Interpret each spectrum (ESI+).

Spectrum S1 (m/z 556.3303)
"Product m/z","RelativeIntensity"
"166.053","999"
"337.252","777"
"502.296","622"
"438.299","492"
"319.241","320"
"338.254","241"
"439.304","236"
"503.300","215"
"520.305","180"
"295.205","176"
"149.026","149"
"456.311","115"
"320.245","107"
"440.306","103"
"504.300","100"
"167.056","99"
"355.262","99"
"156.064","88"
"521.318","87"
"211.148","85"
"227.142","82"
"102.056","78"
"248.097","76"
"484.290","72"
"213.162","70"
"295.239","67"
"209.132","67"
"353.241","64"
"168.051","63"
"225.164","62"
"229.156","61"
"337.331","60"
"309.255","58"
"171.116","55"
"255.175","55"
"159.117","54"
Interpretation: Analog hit: Met-CA | CSCCC(NC(=O)CCC(C)C1CCC2C3C(O)CC4CC(O)CCC4(C)C3CC(O)C12C)C(=O)O | [M+H]+ | delta +15.9949 | +O. That gives C29H49NO7S ([M+H]+). The link is tentative. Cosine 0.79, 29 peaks. Retention time: 366 s.
Peak assignments: 520.305 C29H46NO5S+ (2 H2O lost) | 502.296 C29H44NO4S+ (3 H2O lost) | 438.299 C28H40NO3+ (CH10O4S lost) | 355.262 C24H35O2+ | 295.205 C21H27O+ | 255.175 C18H23O+ | 227.142 C16H19O+ | 225.164 C17H21+ | 213.162 C16H21+ | 211.148 C16H19+ | 209.132 C16H17+ | 171.116 C13H15+ | 168.051 C4H10NO6+ | 166.053 C5H12NO3S+ | 159.117 C12H15+ | 149.026 C5H9O3S+

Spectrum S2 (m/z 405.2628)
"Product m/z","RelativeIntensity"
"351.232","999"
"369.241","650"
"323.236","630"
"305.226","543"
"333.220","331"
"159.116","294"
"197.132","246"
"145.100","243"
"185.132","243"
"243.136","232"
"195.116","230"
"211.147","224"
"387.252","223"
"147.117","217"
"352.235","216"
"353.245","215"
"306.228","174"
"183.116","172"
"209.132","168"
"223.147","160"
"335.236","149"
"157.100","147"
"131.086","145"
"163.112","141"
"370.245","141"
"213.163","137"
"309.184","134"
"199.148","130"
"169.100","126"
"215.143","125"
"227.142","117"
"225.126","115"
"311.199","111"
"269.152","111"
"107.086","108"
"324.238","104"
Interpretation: [M+H]+ of 3a-7,12-diketo-cholanic-acid (C24H36O5); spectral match. CC(CCC(=O)O)C1CCC2C3C(=O)CC4CC(O)CCC4(C)C3CC(=O)C12C. Retention time: 370 s.
Peak assignments: 387.252 C24H35O4+ (H2O lost) | 369.241 C24H33O3+ (2 H2O lost) | 351.232 C24H31O2+ (3 H2O lost) | 333.220 C24H29O+ (H8O4 lost) | 323.236 C23H31O+ (CH6O4 lost) | 311.199 C21H27O2+ (C3H10O3 lost) | 309.184 C21H25O2+ (C3H12O3 lost) | 305.226 C23H29+ (CH8O5 lost) | 243.136 C16H19O2+ (C8H18O3 lost) | 227.142 C16H19O+ (C8H18O4 lost) | 215.143 C15H19O+ (C9H18O4 lost) | 211.147 C16H19+ (C8H18O5 lost) | 209.132 C16H17+ (C8H20O5 lost) | 199.148 C15H19+ | 197.132 C15H17+ | 195.116 C15H15+ | 185.132 C14H17+ | 183.116 C14H15+ | 169.100 C13H13+ | 163.112 C11H15O+ | 159.116 C12H15+ | 157.100 C12H13+ | 147.117 C11H15+ | 145.100 C11H13+ | 107.086 C8H11+

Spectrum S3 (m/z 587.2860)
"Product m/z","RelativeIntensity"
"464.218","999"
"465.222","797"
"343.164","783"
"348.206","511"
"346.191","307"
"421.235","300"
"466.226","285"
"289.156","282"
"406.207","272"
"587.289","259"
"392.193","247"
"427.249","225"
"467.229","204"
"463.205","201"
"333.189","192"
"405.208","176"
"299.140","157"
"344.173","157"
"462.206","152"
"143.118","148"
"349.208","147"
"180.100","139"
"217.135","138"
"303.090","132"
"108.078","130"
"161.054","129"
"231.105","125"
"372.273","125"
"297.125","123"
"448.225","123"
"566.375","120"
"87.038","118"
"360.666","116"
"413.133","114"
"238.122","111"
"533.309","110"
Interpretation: Ion C33H39N4O6+, likely [M+H]+ of C33H38N4O6; structure open. Retention time: 370 s.
Chance of each structure for C33H38N4O6 [M+H]+: C=CC1=C(C)C(Cc2[nH]c(C=c3[nH]c(=CC4=NC(=O)C(C)C4=CC)c(C)c3CCC(=O)O)c(CCC(=O)O)c2C)NC1=O 22% | other 78%
Peak assignments: 587.289 C33H39N4O6+ (precursor) | 463.205 C30H27N2O3+ (C3H12N2O3 lost) | 462.206 C31H28NO3+ (C2H11N3O3 lost) | 348.206 C22H26N3O+ | 346.191 C22H24N3O+ | 344.173 C22H22N3O+ | 343.164 C19H23N2O4+ | 299.140 C17H19N2O3+ | 238.122 C16H16NO+ | 143.118 C7H15N2O+

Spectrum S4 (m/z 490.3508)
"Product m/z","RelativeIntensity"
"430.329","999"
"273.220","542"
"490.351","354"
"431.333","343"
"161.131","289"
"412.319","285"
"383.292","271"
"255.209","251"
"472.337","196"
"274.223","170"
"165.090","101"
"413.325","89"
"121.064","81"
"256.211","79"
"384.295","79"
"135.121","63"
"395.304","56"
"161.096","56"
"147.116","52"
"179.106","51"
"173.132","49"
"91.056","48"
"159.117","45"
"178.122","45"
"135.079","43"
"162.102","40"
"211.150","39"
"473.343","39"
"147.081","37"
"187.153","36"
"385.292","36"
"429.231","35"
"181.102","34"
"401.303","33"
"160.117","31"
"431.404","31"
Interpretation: Ion C29H48NO5+, likely [M+H]+ of C29H47NO5; structure open. Class: Steroids and steroid derivatives. Retention time: 371 s.
Chance of each structure for C29H47NO5 [M+H]+: CC(=O)OC1CC(CO)CNC12OC1CC3C4CCC5CC(O)CCC5(C)C4CCC3(C)C1C2C (in silico) 15% | CC(=O)OC1CCC2(C)C(CCC3C2CCC2(C)C3CC3OC4(NCC(CO)CC4O)C(C)C32)C1 (in silico) 3% | other 82%
Peak assignments: 490.351 C29H48NO5+ (precursor) | 472.337 C29H46NO4+ (H2O lost) | 430.329 C27H44NO3+ (C2H4O2 lost) | 412.319 C27H42NO2+ (C2H6O3 lost) | 383.292 C26H39O2+ (C3H9NO3 lost) | 273.220 C19H29O+ | 255.209 C19H27+ | 179.106 C11H15O2+ | 178.122 C11H16NO+ | 173.132 C13H17+ | 165.090 C10H13O2+ | 161.131 C12H17+ | 161.096 C11H13O+ | 159.117 C12H15+ | 147.116 C11H15+ | 135.079 C9H11O+ | 121.064 C8H9O+

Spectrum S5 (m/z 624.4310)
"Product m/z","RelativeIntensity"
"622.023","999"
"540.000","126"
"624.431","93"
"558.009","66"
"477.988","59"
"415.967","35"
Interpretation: Unknown. Retention time: 373 s.

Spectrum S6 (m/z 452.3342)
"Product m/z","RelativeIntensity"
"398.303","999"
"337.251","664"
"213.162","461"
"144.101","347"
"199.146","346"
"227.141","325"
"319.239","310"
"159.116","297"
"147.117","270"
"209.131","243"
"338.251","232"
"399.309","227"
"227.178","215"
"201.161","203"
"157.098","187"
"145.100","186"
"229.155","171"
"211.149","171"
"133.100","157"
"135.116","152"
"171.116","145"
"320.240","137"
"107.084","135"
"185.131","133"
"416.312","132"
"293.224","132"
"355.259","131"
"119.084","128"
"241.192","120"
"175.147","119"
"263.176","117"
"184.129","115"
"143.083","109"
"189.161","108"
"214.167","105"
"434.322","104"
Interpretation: Ion C26H46NO5+, likely [M+H]+ of C26H45NO5; structure open. Class: Steroids and steroid derivatives. Retention time: 377 s.
Peak assignments: 416.312 C26H42NO3+ (2 H2O lost) | 398.303 C26H40NO2+ (3 H2O lost) | 337.251 C24H33O+ (C2H13NO4 lost) | 319.239 C24H31+ (C2H15NO5 lost) | 227.178 C17H23+ | 227.141 C16H19O+ | 213.162 C16H21+ | 211.149 C16H19+ | 209.131 C16H17+ | 185.131 C14H17+ | 175.147 C13H19+ | 171.116 C13H15+ | 159.116 C12H15+ | 147.117 C11H15+ | 145.100 C11H13+ | 144.101 C7H14NO2+ | 135.116 C10H15+ | 133.100 C10H13+ | 119.084 C9H11+ | 107.084 C8H11+

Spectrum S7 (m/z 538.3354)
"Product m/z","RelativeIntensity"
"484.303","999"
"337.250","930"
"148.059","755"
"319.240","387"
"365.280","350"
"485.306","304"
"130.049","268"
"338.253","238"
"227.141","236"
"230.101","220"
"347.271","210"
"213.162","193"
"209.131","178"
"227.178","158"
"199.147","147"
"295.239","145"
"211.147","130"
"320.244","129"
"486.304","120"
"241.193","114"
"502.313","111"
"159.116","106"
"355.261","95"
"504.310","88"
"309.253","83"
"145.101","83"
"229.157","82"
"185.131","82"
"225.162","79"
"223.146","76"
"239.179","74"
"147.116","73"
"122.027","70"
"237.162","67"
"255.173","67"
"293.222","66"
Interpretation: Putatively Glu-CA (C29H47NO8, [M+H]+): CC(CCC(=O)NC(CCC(=O)O)C(=O)O)C1CCC2C3C(O)CC4CC(O)CCC4(C)C3CC(O)C12C. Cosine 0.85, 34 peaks. Retention time: 379 s.
Peak assignments: 502.313 C29H44NO6+ (2 H2O lost) | 484.303 C29H42NO5+ (3 H2O lost) | 355.261 C24H35O2+ (C5H13NO6 lost) | 295.239 C22H31+ | 255.173 C18H23O+ | 241.193 C18H25+ | 237.162 C18H21+ | 230.101 C10H16NO5+ (piece *C(C)CCC(=O)NC(CCC(=O)O)C(=O)O) | 229.157 C16H21O+ | 227.178 C17H23+ | 227.141 C16H19O+ | 225.162 C17H21+ | 223.146 C17H19+ | 213.162 C16H21+ | 211.147 C16H19+ | 209.131 C16H17+ | 199.147 C15H19+ | 185.131 C14H17+ | 159.116 C12H15+ | 148.059 C5H10NO4+ (piece *NC(CCC(=O)O)C(=O)O) | 147.116 C11H15+ | 145.101 C11H13+ | 130.049 C5H8NO3+

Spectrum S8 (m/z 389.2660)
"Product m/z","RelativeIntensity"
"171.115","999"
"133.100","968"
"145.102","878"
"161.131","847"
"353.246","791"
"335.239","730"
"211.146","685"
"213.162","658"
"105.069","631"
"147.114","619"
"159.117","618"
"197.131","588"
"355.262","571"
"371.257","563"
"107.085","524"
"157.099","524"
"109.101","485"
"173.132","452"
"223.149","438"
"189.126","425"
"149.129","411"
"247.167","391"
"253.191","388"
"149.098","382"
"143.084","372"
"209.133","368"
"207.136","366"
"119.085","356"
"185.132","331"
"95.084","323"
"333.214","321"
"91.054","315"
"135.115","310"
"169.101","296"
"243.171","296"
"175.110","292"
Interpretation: Best ion formula, uncertain: C24H37O4+. Retention time: 379 s.
Peak assignments: 371.257 C24H35O3+ (H2O lost) | 353.246 C24H33O2+ (2 H2O lost) | 335.239 C24H31O+ (3 H2O lost) | 213.162 C16H21+ (C8H16O4 lost) | 211.146 C16H19+ (C8H18O4 lost) | 209.133 C16H17+ (C8H20O4 lost) | 207.136 C13H19O2+ (C11H18O2 lost) | 197.131 C15H17+ (C9H20O4 lost) | 189.126 C13H17O+ | 185.132 C14H17+ | 173.132 C13H17+ | 171.115 C13H15+ | 169.101 C13H13+ | 161.131 C12H17+ | 159.117 C12H15+ | 145.102 C11H13+ | 135.115 C10H15+ | 133.100 C10H13+ | 119.085 C9H11+ | 109.101 C8H13+ | 107.085 C8H11+ | 105.069 C8H9+ | 91.054 C7H7+

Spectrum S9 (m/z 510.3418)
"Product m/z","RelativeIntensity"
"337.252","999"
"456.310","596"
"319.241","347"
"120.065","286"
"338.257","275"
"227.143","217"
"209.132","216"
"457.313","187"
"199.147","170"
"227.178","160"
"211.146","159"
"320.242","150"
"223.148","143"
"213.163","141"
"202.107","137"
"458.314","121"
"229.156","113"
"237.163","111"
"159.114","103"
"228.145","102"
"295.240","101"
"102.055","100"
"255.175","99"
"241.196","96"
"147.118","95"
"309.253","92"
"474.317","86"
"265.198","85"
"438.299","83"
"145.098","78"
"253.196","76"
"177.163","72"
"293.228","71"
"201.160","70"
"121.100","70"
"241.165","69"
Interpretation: [M+H]+, C28H47NO7, C(=O)(O)C(NC(=O)CCC(C)C1CCC2C3C(O)CC4CC(O)CCC4(C)C3CC(O)C12C)C(C)O, Thr-CA [level 2]. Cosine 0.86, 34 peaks. Retention time: 381 s.
Peak assignments: 474.317 C28H44NO5+ (2 H2O lost) | 456.310 C28H42NO4+ (3 H2O lost) | 438.299 C28H40NO3+ (H8O4 lost) | 255.175 C18H23O+ | 241.196 C18H25+ | 237.163 C18H21+ | 227.178 C17H23+ | 227.143 C16H19O+ | 223.148 C17H19+ | 213.163 C16H21+ | 211.146 C16H19+ | 209.132 C16H17+ | 202.107 C9H16NO4+ (piece *C(C)CCC(=O)NC(C(=O)O)C(C)O) | 199.147 C15H19+ | 120.065 C4H10NO3+ (piece *NC(C(=O)O)C(C)O) | 102.055 C4H8NO2+

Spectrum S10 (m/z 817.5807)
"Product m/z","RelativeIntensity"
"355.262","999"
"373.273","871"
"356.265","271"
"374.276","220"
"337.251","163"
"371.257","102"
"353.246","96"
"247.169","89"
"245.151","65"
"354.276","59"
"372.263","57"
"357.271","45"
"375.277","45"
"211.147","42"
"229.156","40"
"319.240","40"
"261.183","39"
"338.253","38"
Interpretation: Composition C48H81O10+; not identified further. Retention time: 387 s.
Chance of each structure for C24H40O5 [2M+H]+: cholic acid, CC(CCC(=O)O)C1CCC2C3C(O)CC4CC(O)CCC4(C)C3CC(O)C12C 30% | other 70%
Peak assignments: 373.273 C24H37O3+ | 371.257 C24H35O3+ | 355.262 C24H35O2+ | 353.246 C24H33O2+ | 337.251 C24H33O+ | 247.169 C16H23O2+ | 245.151 C16H21O2+ | 211.147 C16H19+

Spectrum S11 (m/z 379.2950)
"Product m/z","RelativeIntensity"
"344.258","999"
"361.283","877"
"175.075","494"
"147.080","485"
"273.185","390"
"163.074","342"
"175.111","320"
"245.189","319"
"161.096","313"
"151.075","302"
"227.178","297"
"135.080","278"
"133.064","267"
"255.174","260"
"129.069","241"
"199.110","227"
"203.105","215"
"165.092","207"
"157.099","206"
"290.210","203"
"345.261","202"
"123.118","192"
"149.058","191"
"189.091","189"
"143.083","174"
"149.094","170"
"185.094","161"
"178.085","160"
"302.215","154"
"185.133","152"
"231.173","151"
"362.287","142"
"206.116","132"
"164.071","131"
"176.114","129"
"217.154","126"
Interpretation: Best ion formula, uncertain: C22H39N2O3+. Retention time: 388 s.
Peak assignments: 361.283 C22H37N2O2+ (H2O lost) | 344.258 C22H34NO2+ (H2O + NH3 lost) | 290.210 C18H28NO2+ (C4H11NO lost) | 245.189 C17H25O+ (C5H14N2O2 lost) | 231.173 C16H23O+ (C6H16N2O2 lost) | 217.154 C10H21N2O3+ (C12H18 lost) | 206.116 C12H16NO2+ (C10H23NO lost) | 203.105 C13H15O2+ (C9H24N2O lost) | 199.110 C14H15O+ (C8H24N2O2 lost) | 189.091 C12H13O2+ (C10H26N2O lost) | 185.133 C14H17+ (C8H22N2O3 lost) | 178.085 C10H12NO2+ | 175.111 C12H15O+ | 175.075 C11H11O2+ | 165.092 C10H13O2+ | 164.071 C9H10NO2+ | 163.074 C10H11O2+ | 161.096 C11H13O+ | 151.075 C9H11O2+ | 149.058 C9H9O2+ | 147.080 C10H11O+ | 135.080 C9H11O+ | 133.064 C9H9O+ | 129.069 C10H9+ | 123.118 C9H15+

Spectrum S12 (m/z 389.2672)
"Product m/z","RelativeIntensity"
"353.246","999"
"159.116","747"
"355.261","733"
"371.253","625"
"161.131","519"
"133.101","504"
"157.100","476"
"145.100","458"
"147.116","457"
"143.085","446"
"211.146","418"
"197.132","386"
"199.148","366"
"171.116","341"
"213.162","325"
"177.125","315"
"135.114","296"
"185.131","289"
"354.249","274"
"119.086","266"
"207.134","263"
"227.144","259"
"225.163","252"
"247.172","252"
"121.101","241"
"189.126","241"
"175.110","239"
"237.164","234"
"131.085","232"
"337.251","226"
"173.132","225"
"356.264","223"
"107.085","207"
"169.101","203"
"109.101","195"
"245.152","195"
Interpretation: Composition C24H37O4+; not identified further. Retention time: 389 s.
Peak assignments: 353.246 C24H33O2+ (2 H2O lost) | 245.152 C16H21O2+ (C8H16O2 lost) | 227.144 C16H19O+ (C8H18O3 lost) | 225.163 C17H21+ (C7H16O4 lost) | 213.162 C16H21+ (C8H16O4 lost) | 211.146 C16H19+ (C8H18O4 lost) | 199.148 C15H19+ (C9H18O4 lost) | 197.132 C15H17+ (C9H20O4 lost) | 189.126 C13H17O+ | 185.131 C14H17+ | 175.110 C12H15O+ | 173.132 C13H17+ | 171.116 C13H15+ | 169.101 C13H13+ | 161.131 C12H17+ | 159.116 C12H15+ | 157.100 C12H13+ | 147.116 C11H15+ | 145.100 C11H13+ | 143.085 C11H11+ | 133.101 C10H13+ | 131.085 C10H11+ | 121.101 C9H13+ | 119.086 C9H11+ | 109.101 C8H13+ | 107.085 C8H11+

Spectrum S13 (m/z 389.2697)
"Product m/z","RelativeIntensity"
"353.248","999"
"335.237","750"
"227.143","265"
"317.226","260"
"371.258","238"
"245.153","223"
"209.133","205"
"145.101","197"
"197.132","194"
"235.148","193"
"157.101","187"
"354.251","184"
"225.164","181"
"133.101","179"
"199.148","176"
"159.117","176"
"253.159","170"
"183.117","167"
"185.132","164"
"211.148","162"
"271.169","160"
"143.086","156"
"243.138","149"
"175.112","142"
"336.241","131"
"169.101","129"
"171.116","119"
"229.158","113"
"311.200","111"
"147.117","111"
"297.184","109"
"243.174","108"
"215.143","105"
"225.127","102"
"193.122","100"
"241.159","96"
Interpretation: Composition C24H37O4+; not identified further. Class: Steroids and steroid derivatives. Retention time: 391 s.
Peak assignments: 371.258 C24H35O3+ (H2O lost) | 353.248 C24H33O2+ (2 H2O lost) | 335.237 C24H31O+ (3 H2O lost) | 317.226 C24H29+ (H8O4 lost) | 311.200 C21H27O2+ (C3H10O2 lost) | 271.169 C18H23O2+ (C6H14O2 lost) | 245.153 C16H21O2+ (C8H16O2 lost) | 243.174 C17H23O+ (C7H14O3 lost) | 243.138 C16H19O2+ (C8H18O2 lost) | 241.159 C17H21O+ (C7H16O3 lost) | 229.158 C16H21O+ (C8H16O3 lost) | 227.143 C16H19O+ (C8H18O3 lost) | 225.164 C17H21+ (C7H16O4 lost) | 215.143 C15H19O+ (C9H18O3 lost) | 211.148 C16H19+ (C8H18O4 lost) | 209.133 C16H17+ (C8H20O4 lost) | 199.148 C15H19+ (C9H18O4 lost) | 197.132 C15H17+ (C9H20O4 lost) | 193.122 C12H17O2+ (C12H20O2 lost) | 185.132 C14H17+ | 183.117 C14H15+ | 175.112 C12H15O+ | 171.116 C13H15+ | 169.101 C13H13+ | 159.117 C12H15+ | 157.101 C12H13+ | 147.117 C11H15+ | 145.101 C11H13+ | 143.086 C11H11+ | 133.101 C10H13+

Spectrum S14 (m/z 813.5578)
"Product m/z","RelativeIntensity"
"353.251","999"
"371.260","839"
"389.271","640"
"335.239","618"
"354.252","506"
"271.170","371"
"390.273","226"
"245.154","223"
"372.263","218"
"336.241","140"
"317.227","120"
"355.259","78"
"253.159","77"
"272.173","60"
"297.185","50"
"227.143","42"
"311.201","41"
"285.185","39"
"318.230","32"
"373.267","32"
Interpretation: Composition C48H77O10+; not identified further. Retention time: 393 s.
Peak assignments: 389.271 C24H37O4+ | 371.260 C24H35O3+ | 353.251 C17H37O7+ | 335.239 C24H31O+ | 317.227 C24H29+ | 311.201 C21H27O2+ | 297.185 C20H25O2+ | 271.170 C18H23O2+ | 253.159 C18H21O+ | 245.154 C16H21O2+ | 227.143 C16H19O+

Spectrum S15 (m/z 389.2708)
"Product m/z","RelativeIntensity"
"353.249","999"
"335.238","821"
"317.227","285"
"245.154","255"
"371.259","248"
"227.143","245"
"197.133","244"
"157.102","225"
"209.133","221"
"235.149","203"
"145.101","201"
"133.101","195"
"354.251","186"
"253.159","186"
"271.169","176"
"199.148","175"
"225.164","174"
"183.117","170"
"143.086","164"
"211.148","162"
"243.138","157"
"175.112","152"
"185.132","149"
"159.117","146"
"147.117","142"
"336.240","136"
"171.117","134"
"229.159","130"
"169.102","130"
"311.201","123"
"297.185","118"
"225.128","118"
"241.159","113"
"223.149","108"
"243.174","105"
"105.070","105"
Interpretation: Composition C24H37O4+; not identified further. Retention time: 393 s.
Peak assignments: 371.259 C24H35O3+ (H2O lost) | 353.249 C24H33O2+ (2 H2O lost) | 335.238 C24H31O+ (3 H2O lost) | 317.227 C24H29+ (H8O4 lost) | 311.201 C21H27O2+ (C3H10O2 lost) | 271.169 C18H23O2+ (C6H14O2 lost) | 245.154 C16H21O2+ (C8H16O2 lost) | 243.174 C17H23O+ (C7H14O3 lost) | 243.138 C16H19O2+ (C8H18O2 lost) | 241.159 C17H21O+ (C7H16O3 lost) | 229.159 C16H21O+ (C8H16O3 lost) | 227.143 C16H19O+ (C8H18O3 lost) | 225.164 C17H21+ (C7H16O4 lost) | 211.148 C16H19+ (C8H18O4 lost) | 209.133 C16H17+ (C8H20O4 lost) | 199.148 C15H19+ (C9H18O4 lost) | 197.133 C15H17+ (C9H20O4 lost) | 185.132 C14H17+ | 183.117 C14H15+ | 175.112 C12H15O+ | 171.117 C13H15+ | 169.102 C13H13+ | 159.117 C12H15+ | 157.102 C12H13+ | 147.117 C11H15+ | 145.101 C11H13+ | 143.086 C11H11+ | 133.101 C10H13+ | 105.070 C8H9+

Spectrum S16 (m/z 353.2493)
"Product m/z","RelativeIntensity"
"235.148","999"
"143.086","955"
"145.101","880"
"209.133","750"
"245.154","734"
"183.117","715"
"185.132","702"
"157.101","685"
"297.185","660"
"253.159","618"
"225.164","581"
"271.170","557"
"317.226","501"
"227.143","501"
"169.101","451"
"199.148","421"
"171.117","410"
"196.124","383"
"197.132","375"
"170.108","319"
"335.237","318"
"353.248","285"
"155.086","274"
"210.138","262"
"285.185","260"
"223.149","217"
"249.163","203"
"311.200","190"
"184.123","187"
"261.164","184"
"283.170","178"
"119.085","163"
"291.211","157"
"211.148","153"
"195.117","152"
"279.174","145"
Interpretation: Composition C24H33O2+; not identified further. Class: Steroids and steroid derivatives. May be an in-source fragment. Retention time: 393 s.
Peak assignments: 353.248 C24H33O2+ (precursor) | 335.237 C24H31O+ (H2O lost) | 317.226 C24H29+ (2 H2O lost) | 311.200 C21H27O2+ (C3H6 lost) | 297.185 C20H25O2+ (C4H8 lost) | 291.211 C22H27+ (C2H6O2 lost) | 285.185 C19H25O2+ (C5H8 lost) | 283.170 C19H23O2+ (C5H10 lost) | 279.174 C20H23O+ (C4H10O lost) | 271.170 C18H23O2+ (C6H10 lost) | 253.159 C18H21O+ (C6H12O lost) | 249.163 C19H21+ (C5H12O2 lost) | 245.154 C16H21O2+ (C8H12 lost) | 235.148 C18H19+ (C6H14O2 lost) | 227.143 C16H19O+ (C8H14O lost) | 225.164 C17H21+ (C7H12O2 lost) | 223.149 C17H19+ (C7H14O2 lost) | 211.148 C16H19+ (C8H14O2 lost) | 209.133 C16H17+ (C8H16O2 lost) | 199.148 C15H19+ (C9H14O2 lost) | 197.132 C15H17+ (C9H16O2 lost) | 195.117 C15H15+ (C9H18O2 lost) | 185.132 C14H17+ (C10H16O2 lost) | 183.117 C14H15+ (C10H18O2 lost) | 171.117 C13H15+ (C11H18O2 lost) | 169.101 C13H13+ (C11H20O2 lost) | 157.101 C12H13+ (C12H20O2 lost) | 155.086 C12H11+ (C12H22O2 lost) | 145.101 C11H13+ | 143.086 C11H11+ | 119.085 C9H11+

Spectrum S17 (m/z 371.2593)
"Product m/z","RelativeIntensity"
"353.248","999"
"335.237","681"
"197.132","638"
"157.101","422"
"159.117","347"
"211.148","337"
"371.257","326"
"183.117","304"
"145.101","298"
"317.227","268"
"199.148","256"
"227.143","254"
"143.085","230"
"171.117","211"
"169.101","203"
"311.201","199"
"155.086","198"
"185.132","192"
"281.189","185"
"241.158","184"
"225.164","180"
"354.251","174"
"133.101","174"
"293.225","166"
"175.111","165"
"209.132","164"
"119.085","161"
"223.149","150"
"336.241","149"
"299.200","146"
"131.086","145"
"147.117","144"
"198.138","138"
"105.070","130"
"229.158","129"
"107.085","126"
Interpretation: Best ion formula, uncertain: C24H35O3+. May be an in-source fragment. Retention time: 394 s.
Peak assignments: 371.257 C24H35O3+ (precursor) | 353.248 C24H33O2+ (H2O lost) | 335.237 C24H31O+ (2 H2O lost) | 317.227 C24H29+ (3 H2O lost) | 311.201 C21H27O2+ (C3H8O lost) | 299.200 C20H27O2+ (C4H8O lost) | 293.225 C22H29+ (C2H6O3 lost) | 281.189 C20H25O+ (C4H10O2 lost) | 241.158 C17H21O+ (C7H14O2 lost) | 229.158 C16H21O+ (C8H14O2 lost) | 227.143 C16H19O+ (C8H16O2 lost) | 225.164 C17H21+ (C7H14O3 lost) | 223.149 C17H19+ (C7H16O3 lost) | 211.148 C16H19+ (C8H16O3 lost) | 209.132 C16H17+ (C8H18O3 lost) | 199.148 C15H19+ (C9H16O3 lost) | 197.132 C15H17+ (C9H18O3 lost) | 185.132 C14H17+ (C10H18O3 lost) | 183.117 C14H15+ (C10H20O3 lost) | 175.111 C12H15O+ (C12H20O2 lost) | 171.117 C13H15+ | 169.101 C13H13+ | 159.117 C12H15+ | 157.101 C12H13+ | 155.086 C12H11+ | 147.117 C11H15+ | 145.101 C11H13+ | 143.085 C11H11+ | 133.101 C10H13+ | 131.086 C10H11+ | 119.085 C9H11+ | 107.085 C8H11+ | 105.070 C8H9+

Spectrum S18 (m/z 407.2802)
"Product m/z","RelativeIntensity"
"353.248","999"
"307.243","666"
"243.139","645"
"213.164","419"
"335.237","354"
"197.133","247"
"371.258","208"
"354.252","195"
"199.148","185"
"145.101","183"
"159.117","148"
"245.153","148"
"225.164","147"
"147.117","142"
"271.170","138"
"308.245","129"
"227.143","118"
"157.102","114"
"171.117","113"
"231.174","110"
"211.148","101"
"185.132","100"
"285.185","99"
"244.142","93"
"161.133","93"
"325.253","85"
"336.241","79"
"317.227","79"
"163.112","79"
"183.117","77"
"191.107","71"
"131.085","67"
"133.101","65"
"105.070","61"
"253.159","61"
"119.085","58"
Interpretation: 3-alpha-7-beta-12-keto, C24H38O5, [M+H]+, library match (level 2). SMILES CC(CCC(=O)O)C1CCC2C3C(O)CC4CC(O)CCC4(C)C3CC(=O)C12C. Retention time: 395 s.
Peak assignments: 371.258 C24H35O3+ (2 H2O lost) | 353.248 C24H33O2+ (3 H2O lost) | 335.237 C24H31O+ (H8O4 lost) | 325.253 C23H33O+ (CH6O4 lost) | 317.227 C24H29+ (H10O5 lost) | 307.243 C23H31+ (CH8O5 lost) | 245.153 C16H21O2+ (C8H18O3 lost) | 231.174 C16H23O+ (C8H16O4 lost) | 213.164 C16H21+ (C8H18O5 lost) | 211.148 C16H19+ (C8H20O5 lost) | 199.148 C15H19+ | 197.133 C15H17+ | 191.107 C12H15O2+ | 185.132 C14H17+ | 183.117 C14H15+ | 171.117 C13H15+ | 163.112 C11H15O+ | 161.133 C12H17+ | 159.117 C12H15+ | 157.102 C12H13+ | 147.117 C11H15+ | 145.101 C11H13+ | 133.101 C10H13+ | 131.085 C10H11+ | 119.085 C9H11+ | 105.070 C8H9+

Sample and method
Organisms in the study include: Homo sapiens, Rattus norvegicus
MS platform: maXis
Preparation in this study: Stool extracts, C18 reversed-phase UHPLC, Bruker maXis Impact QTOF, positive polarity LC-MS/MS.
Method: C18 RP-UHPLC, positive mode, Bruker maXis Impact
Material: stool
Dataset: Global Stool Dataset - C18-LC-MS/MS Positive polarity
Tags: Stool
Repository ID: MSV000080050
